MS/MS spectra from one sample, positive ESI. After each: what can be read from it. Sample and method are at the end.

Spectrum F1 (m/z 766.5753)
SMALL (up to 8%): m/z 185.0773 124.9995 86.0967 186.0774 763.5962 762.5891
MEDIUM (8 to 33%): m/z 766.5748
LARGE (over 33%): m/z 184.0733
Peaks explained: 184.0733 C5H15NO4P+, 124.9995 C2H6O4P+. Level 3: PC O-36:5 | C44H80NO7P | [M+H]+. RT 12.4 min.

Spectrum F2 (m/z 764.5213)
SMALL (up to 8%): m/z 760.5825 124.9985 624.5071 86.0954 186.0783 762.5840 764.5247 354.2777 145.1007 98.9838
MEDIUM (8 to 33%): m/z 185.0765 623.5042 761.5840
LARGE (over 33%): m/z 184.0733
The ion is C43H75NO8P+. Class: Glycerophospholipids. RT 12.9 min.

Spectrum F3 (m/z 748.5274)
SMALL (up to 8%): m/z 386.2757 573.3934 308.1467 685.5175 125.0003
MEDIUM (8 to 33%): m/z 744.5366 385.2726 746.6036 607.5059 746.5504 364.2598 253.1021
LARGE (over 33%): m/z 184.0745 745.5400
Assigned ions: 385.2726 C25H37O3+, 364.2598 C18H39NO4P+, 184.0745 C12H10NO+. Tentative composition C43H75NO7P+. RT 13.4 min.

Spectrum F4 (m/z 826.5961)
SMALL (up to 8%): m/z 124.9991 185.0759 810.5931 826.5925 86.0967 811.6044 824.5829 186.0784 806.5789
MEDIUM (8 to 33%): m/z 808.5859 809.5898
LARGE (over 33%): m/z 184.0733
Fragment formulas: 808.5859 C46H83NO8P+, 184.0733 C5H15NO4P+. [M+H]+ of PC 38:4;O, C46H84NO9P. RT 12.6 min.

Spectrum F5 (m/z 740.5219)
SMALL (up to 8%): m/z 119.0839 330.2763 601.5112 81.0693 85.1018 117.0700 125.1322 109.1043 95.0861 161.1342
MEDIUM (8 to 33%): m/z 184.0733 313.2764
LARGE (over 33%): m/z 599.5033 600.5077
The ion is C41H75NO8P+. Class: Glycerophospholipids. RT 13.3 min.

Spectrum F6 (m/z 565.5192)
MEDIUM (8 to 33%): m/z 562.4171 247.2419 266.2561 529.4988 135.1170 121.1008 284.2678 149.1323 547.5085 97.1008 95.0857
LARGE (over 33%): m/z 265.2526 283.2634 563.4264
Fragments: 529.4988 C36H65O2+, 283.2634 C18H35O2+, 265.2526 C18H33O+, 247.2419 C18H31+, 135.1170 C10H15+, 121.1008 C9H13+. The ion is C36H69O4+. Class: Fatty Acyls. RT 10.7 min.

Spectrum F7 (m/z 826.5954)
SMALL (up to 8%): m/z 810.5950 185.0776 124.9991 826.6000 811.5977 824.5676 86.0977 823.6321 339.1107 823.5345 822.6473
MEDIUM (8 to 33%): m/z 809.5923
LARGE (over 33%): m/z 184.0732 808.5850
Fragment formulas: 808.5850 C46H83NO8P+, 184.0732 C5H15NO4P+, 124.9991 C2H6O4P+. [M+H]+ of PC 38:4;O, C46H84NO9P. RT 13.2 min.

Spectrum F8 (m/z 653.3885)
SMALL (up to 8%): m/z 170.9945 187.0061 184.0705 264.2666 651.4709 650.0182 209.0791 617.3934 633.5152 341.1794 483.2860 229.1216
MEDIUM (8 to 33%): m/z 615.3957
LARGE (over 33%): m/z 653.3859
No confident match or formula. RT 13.1 min.

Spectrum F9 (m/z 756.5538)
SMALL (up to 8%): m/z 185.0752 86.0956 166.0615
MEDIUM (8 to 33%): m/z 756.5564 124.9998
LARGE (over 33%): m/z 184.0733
Fragment formulas: 184.0733 C5H15NO4P+, 124.9998 C2H6O4P+. Lipid: PC 34:3 (C42H78NO8P, [M+H]+). RT 10.7 min.

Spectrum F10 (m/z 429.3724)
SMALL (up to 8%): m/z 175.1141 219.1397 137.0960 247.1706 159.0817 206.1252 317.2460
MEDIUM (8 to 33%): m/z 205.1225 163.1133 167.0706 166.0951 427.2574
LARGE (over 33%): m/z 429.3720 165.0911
Main product ions: 205.1225 C13H17O2+, 165.0911 C10H13O2+, 137.0960 C9H13O+. The ion is C29H49O2+. RT 12.8 min.

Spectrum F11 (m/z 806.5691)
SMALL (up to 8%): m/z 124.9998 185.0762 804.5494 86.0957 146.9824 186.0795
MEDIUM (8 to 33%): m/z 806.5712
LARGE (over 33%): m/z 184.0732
Assigned ions: 184.0732 C5H15NO4P+, 124.9998 C2H6O4P+. C46H81NO8P+; most likely C46H80NO8P as [M+H]+. No structure assigned. RT 10.5 min.

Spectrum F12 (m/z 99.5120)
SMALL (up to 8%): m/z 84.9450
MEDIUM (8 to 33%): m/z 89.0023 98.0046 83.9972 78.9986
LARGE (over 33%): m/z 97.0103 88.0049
No confident match or formula. RT 11.0 min.

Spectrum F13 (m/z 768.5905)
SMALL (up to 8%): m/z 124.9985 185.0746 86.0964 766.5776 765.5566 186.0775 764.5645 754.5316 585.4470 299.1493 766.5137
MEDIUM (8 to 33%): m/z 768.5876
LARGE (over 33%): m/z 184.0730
ether phosphatidylcholine; PC O-36:4; C44H82NO7P; [M+H]+. RT 10.6 min.

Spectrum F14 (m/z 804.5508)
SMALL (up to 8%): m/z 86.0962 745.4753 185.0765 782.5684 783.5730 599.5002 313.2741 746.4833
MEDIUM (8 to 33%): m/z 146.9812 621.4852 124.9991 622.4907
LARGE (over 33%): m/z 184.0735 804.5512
Peaks explained: 184.0735 C5H15NO4P+, 124.9991 C2H6O4P+. [M+H]+ of PC 38:7, C46H78NO8P. RT 11.4 min.

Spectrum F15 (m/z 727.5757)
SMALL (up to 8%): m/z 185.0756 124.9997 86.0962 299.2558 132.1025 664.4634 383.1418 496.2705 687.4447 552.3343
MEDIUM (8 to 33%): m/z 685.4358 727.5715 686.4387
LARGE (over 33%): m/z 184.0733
Main product ions: 184.0733 C5H15NO4P+, 124.9997 C2H6O4P+, 86.0962 C5H12N+. Fragments are those of a sphingomyelin. Mass fits SM 36:3;O2, C41H79N2O6P, as [M+H]+. Sum composition; the individual chains are not resolved. RT 11.9 min.

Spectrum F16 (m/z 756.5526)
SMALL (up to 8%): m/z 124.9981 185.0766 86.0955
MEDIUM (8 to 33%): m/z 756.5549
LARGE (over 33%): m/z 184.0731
C42H79NO8P+; most likely C42H78NO8P as [M+H]+. No structure assigned. RT 10.1 min.

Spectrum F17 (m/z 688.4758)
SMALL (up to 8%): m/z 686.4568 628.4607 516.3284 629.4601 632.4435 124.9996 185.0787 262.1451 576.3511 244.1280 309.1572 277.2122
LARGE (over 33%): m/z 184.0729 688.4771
Unassigned. RT 12.5 min.

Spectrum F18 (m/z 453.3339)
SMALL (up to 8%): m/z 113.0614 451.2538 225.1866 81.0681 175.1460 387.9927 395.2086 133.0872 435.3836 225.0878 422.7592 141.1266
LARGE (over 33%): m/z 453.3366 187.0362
Unknown. RT 13.0 min.

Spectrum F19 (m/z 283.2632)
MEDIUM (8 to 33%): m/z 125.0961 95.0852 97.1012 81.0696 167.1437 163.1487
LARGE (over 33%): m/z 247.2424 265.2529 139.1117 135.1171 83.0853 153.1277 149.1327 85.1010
Fragments: 265.2529 C18H33O+, 247.2424 C18H31+, 139.1117 C9H15O+, 135.1171 C10H15+. The ion is C18H35O2+. RT 10.7 min.

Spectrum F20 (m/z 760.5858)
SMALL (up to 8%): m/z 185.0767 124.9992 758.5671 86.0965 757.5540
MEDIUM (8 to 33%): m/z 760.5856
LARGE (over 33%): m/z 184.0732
Assigned ions: 184.0732 C5H15NO4P+, 124.9992 C2H6O4P+. Lipid: PC 34:1 (C42H82NO8P, [M+H]+). Only the total of carbons and double bonds is known. RT 11.5 min.

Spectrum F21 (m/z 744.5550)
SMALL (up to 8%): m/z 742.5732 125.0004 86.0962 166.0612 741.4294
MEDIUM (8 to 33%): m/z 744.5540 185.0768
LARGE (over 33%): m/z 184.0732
The ion is C41H79NO8P+. Class: Glycerophospholipids. RT 11.0 min.

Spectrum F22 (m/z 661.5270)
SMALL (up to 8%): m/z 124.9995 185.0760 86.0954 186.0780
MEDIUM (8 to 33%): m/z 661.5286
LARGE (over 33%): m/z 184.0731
Main product ions: 184.0731 C5H15NO4P+, 124.9995 C2H6O4P+. SM 31:1;O2, C36H73N2O6P, [M+H]+; sphingomyelin by its class-specific fragments. Only the total of carbons and double bonds is known. RT 11.0 min.

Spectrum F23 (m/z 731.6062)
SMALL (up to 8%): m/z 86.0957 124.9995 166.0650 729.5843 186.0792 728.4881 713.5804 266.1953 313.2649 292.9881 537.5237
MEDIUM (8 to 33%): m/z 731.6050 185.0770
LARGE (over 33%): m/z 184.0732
Peaks explained: 184.0732 C5H15NO4P+, 124.9995 C2H6O4P+, 86.0957 C5H12N+. Fragments are those of a sphingomyelin. Mass fits SM 36:1;O2, C41H83N2O6P, as [M+H]+. Sum composition; the individual chains are not resolved. RT 13.1 min.

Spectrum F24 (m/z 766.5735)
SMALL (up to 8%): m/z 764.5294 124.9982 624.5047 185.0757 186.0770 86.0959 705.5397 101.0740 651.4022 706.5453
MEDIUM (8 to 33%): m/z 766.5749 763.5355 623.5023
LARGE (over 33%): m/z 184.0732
[M+H]+ of PC O-36:5, C44H80NO7P (rule-based lipid annotation). RT 13.0 min.

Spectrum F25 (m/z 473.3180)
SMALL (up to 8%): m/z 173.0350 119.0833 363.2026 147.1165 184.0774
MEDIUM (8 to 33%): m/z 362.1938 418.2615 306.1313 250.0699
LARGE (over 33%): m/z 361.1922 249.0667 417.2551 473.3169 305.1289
Assigned ions: 417.2551 C25H38O3P+, 361.1922 C21H30O3P+, 249.0667 C13H14O3P+. C29H46O3P+; most likely C29H45O3P as [M+H]+. No structure assigned. Class: Benzene and substituted derivatives. RT 11.8 min.
Ranked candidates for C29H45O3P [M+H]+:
CC(C)(C)c1ccc(OP(C)(=O)Oc2ccc(C(C)(C)C)cc2C(C)(C)C)c(C(C)(C)C)c1: 0.25
bis(2,4-ditert-butylphenyl) methyl phosphite, COP(Oc1ccc(C(C)(C)C)cc1C(C)(C)C)Oc1ccc(C(C)(C)C)cc1C(C)(C)C: 0.14
Cc1cc(C(C)(C)C)c(OP(O)Oc2ccc(C(C)(C)C)cc2C(C)(C)C)c(C(C)(C)C)c1: 0.11
not listed: 0.50

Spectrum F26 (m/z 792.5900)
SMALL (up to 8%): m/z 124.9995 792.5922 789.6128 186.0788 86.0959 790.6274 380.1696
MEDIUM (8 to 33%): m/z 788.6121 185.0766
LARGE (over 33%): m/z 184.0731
Fragments: 184.0731 C5H15NO4P+, 124.9995 C2H6O4P+. Lipid: PC O-38:6 (C46H82NO7P, [M+H]+). Only the total of carbons and double bonds is known. RT 12.7 min.

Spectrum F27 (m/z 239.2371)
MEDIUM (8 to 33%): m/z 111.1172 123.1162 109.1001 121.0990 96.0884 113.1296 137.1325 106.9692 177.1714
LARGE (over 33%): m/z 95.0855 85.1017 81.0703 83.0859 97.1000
Fragment formulas: 95.0855 C7H11+, 85.1017 C6H13+. The ion is C16H31O+. Class: Fatty Acyls. RT 10.4 min.

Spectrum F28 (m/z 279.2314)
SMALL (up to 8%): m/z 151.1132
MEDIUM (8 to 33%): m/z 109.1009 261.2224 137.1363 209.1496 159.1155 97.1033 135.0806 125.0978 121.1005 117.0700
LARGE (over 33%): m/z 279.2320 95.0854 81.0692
Assigned ions: 109.1009 C8H13+, 95.0854 C7H11+, 81.0692 C6H9+. The ion is C18H31O2+. RT 11.6 min.

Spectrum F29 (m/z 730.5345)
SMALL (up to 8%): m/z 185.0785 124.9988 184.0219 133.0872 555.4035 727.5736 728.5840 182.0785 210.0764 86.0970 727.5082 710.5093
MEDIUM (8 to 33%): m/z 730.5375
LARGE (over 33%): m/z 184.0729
Assigned ions: 184.0729 C5H15NO4P+, 124.9988 C2H6O4P+. Level 3: PC 32:2 | C40H76NO8P | [M+H]+. Only the total of carbons and double bonds is known. RT 13.3 min.

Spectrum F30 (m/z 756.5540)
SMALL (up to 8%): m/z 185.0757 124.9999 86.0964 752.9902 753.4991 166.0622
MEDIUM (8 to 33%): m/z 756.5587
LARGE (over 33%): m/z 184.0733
Fragments are those of a phosphatidylcholine. Mass fits PC 34:3, C42H78NO8P, as [M+H]+. Sum composition; the individual chains are not resolved. RT 11.2 min.

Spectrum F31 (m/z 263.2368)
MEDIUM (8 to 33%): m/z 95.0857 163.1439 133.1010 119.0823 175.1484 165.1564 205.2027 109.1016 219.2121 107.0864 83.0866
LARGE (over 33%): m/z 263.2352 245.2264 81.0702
Peaks explained: 245.2264 C18H29+, 81.0702 C6H9+. The ion is C18H31O+. Possibly formed in the source. RT 11.9 min.

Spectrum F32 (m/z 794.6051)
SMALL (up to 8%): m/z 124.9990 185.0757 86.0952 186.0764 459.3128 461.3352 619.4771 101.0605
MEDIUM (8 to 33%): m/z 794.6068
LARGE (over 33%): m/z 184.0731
Level 3: PC O-38:5 | C46H84NO7P | [M+H]+. RT 10.1 min.

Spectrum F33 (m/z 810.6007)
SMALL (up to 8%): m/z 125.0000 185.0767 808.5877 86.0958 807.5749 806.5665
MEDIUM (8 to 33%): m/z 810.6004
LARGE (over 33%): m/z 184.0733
Peaks explained: 184.0733 C5H15NO4P+, 125.0000 C2H6O4P+. phosphatidylcholine; PC 38:4; C46H84NO8P; [M+H]+. Only the total of carbons and double bonds is known. RT 11.4 min.

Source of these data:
Source: Homo sapiens
Instrument: maXis 4G
Preparation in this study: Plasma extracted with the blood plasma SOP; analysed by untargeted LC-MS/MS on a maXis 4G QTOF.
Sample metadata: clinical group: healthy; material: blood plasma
Project: Nobel twin study blood plasma
Accession: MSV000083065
